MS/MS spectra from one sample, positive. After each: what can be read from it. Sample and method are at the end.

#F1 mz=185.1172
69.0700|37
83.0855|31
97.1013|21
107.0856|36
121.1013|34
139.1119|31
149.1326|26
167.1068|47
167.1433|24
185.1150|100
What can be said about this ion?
No confident match or formula. It comes off at 1168 s.

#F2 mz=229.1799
67.0545|31 C5H7+
83.0856|29 C6H11+
89.0599|17
95.0857|24 C7H11+
108.0446|46
109.1013|100 C8H13+
123.0807|32 C8H11O+
141.0913|21 C8H13O2+
173.1175|91 C9H17O3+
211.1327|20
Best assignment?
Likely formula C13H24O3 ([M+H]+, ion C13H25O3+). It comes off at 1235 s.

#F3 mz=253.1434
57.0702|13 C4H9+
85.8746|4
98.9843|5
123.0441|18 C7H7O2+
137.0600|9 C8H9O2+
165.0548|100 C9H9O3+
197.0809|10 C10H13O4+
197.1175|9 C11H17O3+
221.1175|42 C13H17O3+
253.1421|12 precursor
What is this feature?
Likely formula C14H20O4 ([M+H]+, ion C14H21O4+). It comes off at 1231 s.

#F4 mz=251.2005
59.0494|12
95.0857|8 C7H11+
109.1014|12 C8H13+
123.1171|6 C9H15+
135.1169|7 C10H15+
137.1327|8 C10H17+
191.1796|100 C14H23+
215.1798|8 C16H23+
233.1902|25 C16H25O+
251.2007|46 precursor
What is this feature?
Level 2: Sclareolide | C16H26O2 | [M+H]+ | CC1(C)CCCC2(C)C1CCC1(C)OC(=O)CC12. It comes off at 1309 s.

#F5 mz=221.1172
57.0702|20 C4H9+
109.1013|18 C8H13+
111.0805|27 C7H11O+
137.0597|22 C8H9O2+
137.0963|25 C9H13O+
161.0963|42 C11H13O+
165.0546|19 C9H9O3+
165.0910|23 C10H13O2+
193.1590|37
221.1174|100 precursor
Identity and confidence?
Composition C13H17O3+; not identified further. It comes off at 1289 s.

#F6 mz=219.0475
53.0390|6 C4H5+
57.0702|6
89.0598|9
95.0492|46 C6H7O+
95.0856|5
101.0598|15
105.0448|16
141.0006|81 C6H5O2S+
203.1437|5
219.0475|100 precursor
Best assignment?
Composition C12H11O2S+; not identified further. Likely class: Benzene and substituted derivatives. It comes off at 1197 s.

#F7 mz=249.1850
59.0495|11 C3H7O+
118.0780|5
137.0600|11 C8H9O2+
147.1173|4 C11H15+
150.0679|7
157.1017|5
161.0962|85 C11H13O+
176.1200|11 C12H16O+•
203.1801|4 C15H23+
249.1851|100 precursor
What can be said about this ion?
Composition C16H25O2+; not identified further. It comes off at 1254 s.

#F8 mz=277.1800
57.0702|6 C4H9+
137.0600|9 C8H9O2+
165.0547|27 C9H9O3+
175.1121|5 C12H15O+
193.1223|13 C12H17O2+
221.1174|100 C13H17O3+
277.1799|72 precursor
Which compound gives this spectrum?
Composition C17H25O3+; not identified further. It comes off at 1241 s.

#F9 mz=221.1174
57.0702|7 C4H9+
133.1013|3 C10H13+
137.0599|19 C8H9O2+
151.1119|5 C10H15O+
161.0961|5 C11H13O+
165.0548|27 C9H9O3+
165.0910|4 C10H13O2+
175.1120|5 C12H15O+
193.1225|17 C12H17O2+
221.1174|100 precursor
Annotation?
Composition C13H17O3+; not identified further. It comes off at 1241 s.

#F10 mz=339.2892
69.0700|11 C5H9+
81.0698|8 C6H9+
83.0856|13 C6H11+
95.0856|13 C7H11+
97.1012|12 C7H13+
135.1167|10 C10H15+
214.8925|11
247.2421|8 C18H31+
265.2528|14 C18H33O+
339.2894|100 precursor
Which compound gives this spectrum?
Likely formula C21H40O4 ([M+H-H2O]+, ion C21H39O3+). It comes off at 1280 s.

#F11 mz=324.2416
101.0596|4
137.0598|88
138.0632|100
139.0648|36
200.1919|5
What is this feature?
Not annotated. It comes off at 1225 s.

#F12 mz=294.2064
57.0702|7 C4H9+
137.0598|33 C8H9O2+
161.0962|100 C11H13O+
203.1069|51
217.1585|5 C15H21O+
221.1174|24 C13H17O3+
235.1703|6 C15H23O2+
238.1438|7 C13H20NO3+
277.1795|17 C17H25O3+
Annotation?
Composition C17H28NO3+; not identified further. It comes off at 1300 s.

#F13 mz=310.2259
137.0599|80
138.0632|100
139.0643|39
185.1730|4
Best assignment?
Unassigned. It comes off at 1164 s.

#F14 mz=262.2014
84.8911|5
120.1531|5
135.1168|20 C10H15+
153.1275|25 C10H17O+
156.9888|4
163.1118|10 C11H15O+
170.9151|6
185.1540|7 C11H21O2+
231.1592|100 C12H23O4+
245.1742|10 C13H25O4+
Which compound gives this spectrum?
Composition C13H28NO4+; not identified further. It comes off at 1238 s.

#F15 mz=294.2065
137.0599|18 C8H9O2+
165.0549|13 C9H9O3+
193.1224|7 C12H17O2+
221.1174|100 C13H17O3+
277.1801|19 C17H25O3+
Which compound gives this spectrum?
Composition C17H28NO3+; not identified further. It comes off at 1242 s.

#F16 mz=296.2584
95.0856|15 C7H11+
133.1013|15 C10H13+
149.0595|15
167.0704|24
173.1324|14
177.1641|55 C13H21+
187.1482|23
203.1795|46 C15H23+
243.2108|92 C18H27+
261.2215|100 C18H29O+
What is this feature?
Likely formula C18H30O2 ([M+NH4]+, ion C18H34NO2+). It comes off at 1205 s.

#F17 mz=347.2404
54.9409|6
61.9818|5
99.9383|7
107.9854|7
137.9799|8
159.9097|7
185.1150|100 C8H18NaO3+
213.1461|10 C10H22NaO3+
219.1385|18
325.9234|7
Best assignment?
Composition C16H36NaO6+; not identified further. It comes off at 1312 s.

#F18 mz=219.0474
53.0389|5 C4H5+
95.0492|34 C6H7O+
101.0598|14
105.0448|14
141.0006|59 C6H5O2S+
153.1106|4
219.0476|100 precursor
Which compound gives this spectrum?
Composition C12H11O2S+; not identified further. Likely class: Benzene and substituted derivatives. It comes off at 1286 s.

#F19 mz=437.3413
163.1480|24 C12H19+
189.1636|10 C14H21+
191.1792|9 C14H23+
215.1793|12 C16H23+
217.2722|22
241.1950|9 C18H25+
255.2104|26 C19H27+
269.2265|8 C20H29+
391.3354|15 C29H43+
437.3413|100 precursor
Identity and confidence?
Composition C30H45O2+; not identified further. Likely class: Prenol lipids. It comes off at 1160 s.

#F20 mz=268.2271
65.9150|6
68.0296|5
109.1013|9 C8H13+
112.8933|6
191.1795|100 C14H23+
214.0519|6
221.2608|9
233.1898|33 C16H25O+
251.2006|88 C16H27O2+
Which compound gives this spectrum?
Composition C16H30NO2+; not identified further. It comes off at 1309 s.

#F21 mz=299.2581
71.0857|72 C5H11+
81.0699|80 C6H9+
83.0856|64 C6H11+
95.0856|80 C7H11+
97.1013|74 C7H13+
141.1275|81 C9H17O+
155.1432|80 C10H19O+
245.2264|73 C18H29+
263.2370|63 C18H31O+
299.2584|100 precursor
Which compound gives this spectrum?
Composition C18H35O3+; not identified further. It comes off at 1206 s.

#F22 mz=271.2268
69.0699|36 C5H9+
81.0699|47 C6H9+
83.0854|50 C6H11+
95.0854|72 C7H11+
109.1012|81 C8H13+
111.1169|32 C8H15+
135.1165|37 C10H15+
221.2554|31
229.2170|40 C14H29O2+
271.2240|100 precursor
Identity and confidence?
Composition C16H31O3+; not identified further. It comes off at 1251 s.

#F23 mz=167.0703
107.0492|100 C7H7O+
107.0856|23
109.0649|11 C7H9O+
111.0207|14
121.0649|15 C8H9O+
121.1012|31
139.0753|12 C8H11O2+
149.0962|21
149.1324|18
167.0704|13 precursor
What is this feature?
Likely formula C9H10O3 ([M+H]+, ion C9H11O3+). It comes off at 1202 s.

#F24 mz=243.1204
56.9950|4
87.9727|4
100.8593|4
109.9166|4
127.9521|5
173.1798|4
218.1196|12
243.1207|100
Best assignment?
Not annotated. It comes off at 1309 s.

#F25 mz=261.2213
95.0854|14 C7H11+
121.1012|14 C9H13+
147.1167|12 C11H15+
163.1482|17 C12H19+
173.1328|14 C13H17+
177.1640|33 C13H21+
187.1480|23 C14H19+
203.1795|33 C15H23+
243.2108|67 C18H27+
261.2215|100 precursor
Best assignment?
Composition C18H29O+; not identified further. It comes off at 1205 s.

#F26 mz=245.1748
69.0700|10 C5H9+
93.0700|7 C7H9+
97.0649|11 C6H9O+
107.0858|7 C8H11+
109.1012|8 C8H13+
115.0391|22 C5H7O3+
135.1170|65 C10H15+
153.1275|54 C10H17O+
163.1118|19 C11H15O+
231.1593|100 C12H23O4+
What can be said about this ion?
Likely formula C13H24O4 ([M+H]+, ion C13H25O4+). Likely class: Fatty Acyls. It comes off at 1238 s.
Candidates for C13H24O4 [M+H]+, with the chance of each: Dimethyl undecanedioate, COC(=O)CCCCCCCCCC(=O)OC, p=14%; 12-methoxy-12-oxododecanoic acid, COC(=O)CCCCCCCCCCC(=O)O, p=4%; other, p=82%

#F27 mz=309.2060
85.0285|42 C4H5O2+
115.0391|59 C5H7O3+
137.0598|34 C8H9O2+
138.0631|24
165.0549|8 C9H9O3+
175.1119|21 C12H15O+
193.1226|12 C12H17O2+
221.1174|100 C13H17O3+
253.1437|17 C14H21O4+
309.2053|24 precursor
Which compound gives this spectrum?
Composition C18H29O4+; not identified further. It comes off at 1269 s.

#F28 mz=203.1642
73.0648|23 C4H9O+
95.0856|15 C7H11+
111.0805|5 C7H11O+
113.0961|100 C7H13O+
161.0962|6
Annotation?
Likely formula C11H22O3 ([M+H]+, ion C11H23O3+). Likely class: Fatty Acyls. It comes off at 1186 s.

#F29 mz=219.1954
55.0546|5 C4H7+
67.0543|8 C5H7+
69.0700|26 C5H9+
73.0649|100 C4H9O+
95.0492|8
95.0856|60 C7H11+
101.0599|6 C5H9O2+
111.1169|49 C8H15+
127.1118|12
141.0008|19
Which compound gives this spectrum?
Likely formula C12H26O3 ([M+H]+, ion C12H27O3+). It comes off at 1166 s.
Candidates for C12H26O3 [M+H]+, with the chance of each: 8,8-Dimethoxy-2,6-dimethyl-2-octanol, COC(CC(C)CCCC(C)(C)O)OC, p=14%; other, p=86%

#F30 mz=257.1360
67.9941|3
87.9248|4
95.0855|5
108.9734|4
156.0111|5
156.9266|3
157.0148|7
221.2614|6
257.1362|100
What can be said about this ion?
Not annotated. It comes off at 1304 s.

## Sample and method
Instrument: Q Exactive HF
Preparation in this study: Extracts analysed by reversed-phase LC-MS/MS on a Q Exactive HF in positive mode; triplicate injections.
Method: positive mode LC-MS/MS, Q Exactive HF
Run type: pooled QC
Title: DOM Interlab-LCMS 2021 - Lab24
